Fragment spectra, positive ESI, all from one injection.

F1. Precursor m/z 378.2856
81.0701   13% C6H9+; 91.0543   13% C7H7+; 93.0700   100% C7H9+; 95.0856   48% C7H11+; 110.0967   10%
125.0962   34% C8H13O+; 157.1227   10% C9H17O2+; 233.1538   17%; 265.1799   31% C16H25O3+; 282.2071   11% C16H28NO3+ loss of C3H12O3
Annotation: Composition C19H40NO6+; not identified further. Estimated probability 0.97. tR 10.4 min.

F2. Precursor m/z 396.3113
89.0598   8%; 95.0856   8% C7H11+; 109.1012   10% C8H13+; 154.1227   43% C9H16NO+; 172.1333   63% C9H18NO2+
328.2637   22% C22H34NO+ loss of CH8O3; 329.2477   17% C22H33O2+ loss of CH9NO2; 346.2744   79% C22H36NO2+ loss of CH6O2; 364.2849   100% C22H38NO3+ loss of CH4O; 396.3127   29% precursor
Annotation: Composition C23H42NO4+; not identified further. Estimated probability 0.99. tR 10.3 min.

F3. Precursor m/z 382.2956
95.0856   6% C7H11+; 109.1013   11% C8H13+; 119.0856   4%; 137.0962   4%; 154.1228   100% C9H16NO+
172.1333   82% C9H18NO2+; 186.1490   5% C10H20NO2+; 364.2851   3%
Annotation: Composition C22H40NO4+; not identified further. Estimated probability 0.99. tR 10.3 min.

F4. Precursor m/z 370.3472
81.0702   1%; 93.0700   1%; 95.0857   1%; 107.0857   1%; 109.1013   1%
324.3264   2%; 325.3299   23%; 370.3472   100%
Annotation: No confident match or formula. tR 10.4 min.

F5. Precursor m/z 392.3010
105.0336   12% C7H5O+; 113.0598   20% C6H9O2+; 127.0754   34% C7H11O2+; 163.0755   36% C10H11O2+; 163.1483   12% C12H19+
181.1588   12% C12H21O+; 199.1330   100% C11H19O3+; 199.1692   13% C12H23O2+; 293.2114   12% C18H29O3+ loss of C2H13NO3; 311.2220   18% C18H31O4+ loss of C2H11NO2
Annotation: C20H42NO6+; most likely C20H38O6 as [M+NH4]+. No structure assigned. Estimated probability 0.96. tR 10.4 min.

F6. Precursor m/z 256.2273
81.0701   70% C6H9+; 83.0857   52% C6H11+; 95.0856   100% C7H11+; 97.1012   68% C7H13+; 109.1012   55% C8H13+
111.1169   29% C8H15+; 121.1012   43% C9H13+; 123.1168   29% C9H15+; 203.1796   66% C15H23+ loss of 2 H2O + NH3; 221.1902   41% C15H25O+ loss of H2O + NH3
Annotation: Composition C15H30NO2+; not identified further. Estimated probability 0.99. tR 10.2 min.

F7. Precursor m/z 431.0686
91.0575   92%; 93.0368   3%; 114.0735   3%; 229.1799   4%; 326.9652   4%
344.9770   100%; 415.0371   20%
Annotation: Unassigned. tR 10.3 min.

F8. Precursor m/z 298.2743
81.0701   73% C6H9+; 83.0857   92% C6H11+; 85.0649   37% C5H9O+; 95.0856   90% C7H11+; 97.1012   100% C7H13+
109.1012   71% C8H13+; 111.1169   55% C8H15+; 123.1169   43% C9H15+; 263.2371   57% C18H31O+ loss of H2O + NH3; 298.2767   49% precursor
Annotation: Composition C18H36NO2+; not identified further. Estimated probability 1.00. tR 10.4 min.

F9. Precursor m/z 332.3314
81.0701   2% C6H9+; 91.0543   36% C7H7+; 95.0856   3% C7H11+; 111.0441   3%; 119.0856   2% C9H11+
129.0547   2%; 135.1170   2% C10H15+; 240.2688   22% C16H34N+ loss of C7H8; 315.1980   2%; 332.3315   100% precursor
Annotation: Benzyl-dimethyl-tetradecylammonium, CCCCCCCCCCCCCC[N+](C)(C)Cc1ccccc1 or a close isomer (C23H42N, [M]+). Likely class: Benzene and substituted derivatives. Estimated probability 0.91. tR 10.2 min.
Chance of each structure for C23H42N [M]+: Benzyl-dimethyl-tetradecylammonium, CCCCCCCCCCCCCC[N+](C)(C)Cc1ccccc1 (0.91) | none of these (0.09)

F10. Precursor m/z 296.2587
81.0701   56% C6H9+; 95.0856   55% C7H11+; 107.0857   33% C8H11+; 109.1013   35% C8H13+; 121.1013   57% C9H13+
135.1169   43% C10H15+; 153.1276   54% C10H17O+; 233.2267   38% C17H29+ loss of CH5NO2; 261.2216   40% C18H29O+ loss of H2O + NH3; 279.2322   100% C18H31O2+ loss of NH3
Annotation: Composition C18H34NO2+; not identified further. Estimated probability 1.00. tR 10.4 min.

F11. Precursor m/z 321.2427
93.0700   26% C7H9+; 95.0856   23% C7H11+; 107.0856   35% C8H11+; 109.1013   35% C8H13+; 121.1013   36% C9H13+
123.1169   35% C9H15+; 135.1169   20% C10H15+; 149.1327   100% C11H17+; 175.1484   20% C13H19+; 303.2321   64% C20H31O2+ loss of H2O
Annotation: C20H33O3+; most likely C20H32O3 as [M+H]+. No structure assigned. Estimated probability 0.84. tR 10.3 min.

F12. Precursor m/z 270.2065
81.0701   8% C6H9+; 95.0492   4% C6H7O+; 95.0856   9% C7H11+; 109.1013   14% C8H13+; 112.0758   22% C6H10NO+
126.0914   9% C7H12NO+; 150.0913   4%; 217.1954   7%; 235.2057   8%; 238.1804   100% C14H24NO2+ loss of CH4O
Annotation: Composition C15H28NO3+; not identified further. Estimated probability 1.00. tR 10.3 min.

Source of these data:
Source given for the study: environmental samples
Instrument: Q Exactive
Study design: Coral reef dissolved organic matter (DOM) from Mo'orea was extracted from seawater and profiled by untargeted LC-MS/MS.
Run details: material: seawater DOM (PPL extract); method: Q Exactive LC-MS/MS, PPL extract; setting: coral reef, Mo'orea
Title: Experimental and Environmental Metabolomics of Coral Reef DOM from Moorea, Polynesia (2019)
